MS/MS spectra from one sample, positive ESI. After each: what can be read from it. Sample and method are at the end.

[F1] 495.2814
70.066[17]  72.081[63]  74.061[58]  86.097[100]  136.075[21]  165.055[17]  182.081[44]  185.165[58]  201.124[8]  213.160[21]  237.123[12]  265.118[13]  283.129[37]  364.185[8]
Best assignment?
Likely formula C24H38N4O7 ([M+H]+, ion C24H39N4O7+). Class: Polypeptides. Estimated probability 1.00. tR 3.8 min.
Fragment ions: m/z 283.129 C13H19N2O5+; m/z 265.118 C13H17N2O4+; m/z 237.123 C12H17N2O3+; m/z 213.160 C11H21N2O2+; m/z 201.124 C9H17N2O3+; m/z 185.165 C10H21N2O+; m/z 182.081 C9H12NO3+; m/z 165.055 C9H9O3+; m/z 136.075 C8H10NO+; m/z 86.097 C5H12N+; m/z 74.061 C3H8NO+; m/z 72.081 C4H10N+; m/z 70.066 C4H8N+

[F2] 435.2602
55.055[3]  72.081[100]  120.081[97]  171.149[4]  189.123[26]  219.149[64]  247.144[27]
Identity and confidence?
Likely formula C22H34N4O5 ([M+H]+, ion C22H35N4O5+). Class: Polypeptides. Estimated probability 0.99. tR 4.1 min.
Fragment ions: m/z 247.144 C14H19N2O2+; m/z 219.149 C13H19N2O+; m/z 189.123 C8H17N2O3+; m/z 171.149 C9H19N2O+; m/z 120.081 C8H10N+; m/z 72.081 C4H10N+

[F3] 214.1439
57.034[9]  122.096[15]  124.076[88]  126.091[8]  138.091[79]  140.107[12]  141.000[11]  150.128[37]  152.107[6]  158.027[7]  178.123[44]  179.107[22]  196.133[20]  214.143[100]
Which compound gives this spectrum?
The ion is C11H20NO3+. Estimated probability 1.00. tR 4.2 min.
Fragment ions: m/z 214.143 precursor; m/z 196.133 C11H18NO2+ loss of H2O; m/z 179.107 C11H15O2+ loss of H2O + NH3; m/z 178.123 C11H16NO+ loss of 2 H2O; m/z 152.107 C9H14NO+ loss of C2H6O2; m/z 150.128 C10H16N+ loss of CH2O2 + H2O; m/z 140.107 C8H14NO+ loss of C3H6O2; m/z 138.091 C8H12NO+ loss of C3H8O2; m/z 126.091 C7H12NO+ loss of C4H8O2; m/z 124.076 C7H10NO+ loss of C4H10O2; m/z 122.096 C8H12N+ loss of C3H8O3; m/z 57.034 C3H5O+

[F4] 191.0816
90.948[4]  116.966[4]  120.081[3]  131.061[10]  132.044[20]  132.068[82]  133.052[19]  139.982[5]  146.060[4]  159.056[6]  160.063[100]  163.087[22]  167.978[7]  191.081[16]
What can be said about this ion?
The ion is C10H11N2O2+. Class: Indoles and derivatives. Estimated probability 0.98. tR 4.3 min.
Fragment ions: m/z 191.081 precursor; m/z 163.087 C9H11N2O+ loss of CO; m/z 160.063 C9H8N2O+•; m/z 159.056 C9H7N2O+ loss of CH4O; m/z 133.052 C8H7NO+•; m/z 132.068 C8H8N2+•; m/z 132.044 C8H6NO+ loss of C2H5NO; m/z 131.061 C8H7N2+ loss of C2H4O2

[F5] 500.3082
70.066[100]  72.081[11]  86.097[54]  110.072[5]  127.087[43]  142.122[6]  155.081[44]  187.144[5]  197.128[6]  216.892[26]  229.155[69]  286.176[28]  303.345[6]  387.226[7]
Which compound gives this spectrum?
Likely formula C23H41N5O7 ([M+H]+, ion C23H42N5O7+). Class: Polypeptides. Estimated probability 0.96. tR 4.3 min.
Fragment ions: m/z 286.176 C13H24N3O4+; m/z 229.155 C11H21N2O3+; m/z 187.144 C9H19N2O2+; m/z 155.081 C7H11N2O2+; m/z 142.122 C8H16NO+; m/z 127.087 C6H11N2O+; m/z 110.072 C5H8N3+; m/z 86.097 C5H12N+; m/z 72.081 C4H10N+; m/z 70.066 C4H8N+

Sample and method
Organism: Calothrix sp. PCC 6303
Acquired on: Q Exactive HF
Study design: Twenty cyanobacterial strains were grown in shaking flasks to build reference metabolomes for microbeMASST. Supernatants were extracted by solid phase extraction and cell pellets with 80% methanol, so each strain is measured in two extract types.
Material: culture supernatant
Extract: solid phase extraction
Setting: shaking flask culture
Study: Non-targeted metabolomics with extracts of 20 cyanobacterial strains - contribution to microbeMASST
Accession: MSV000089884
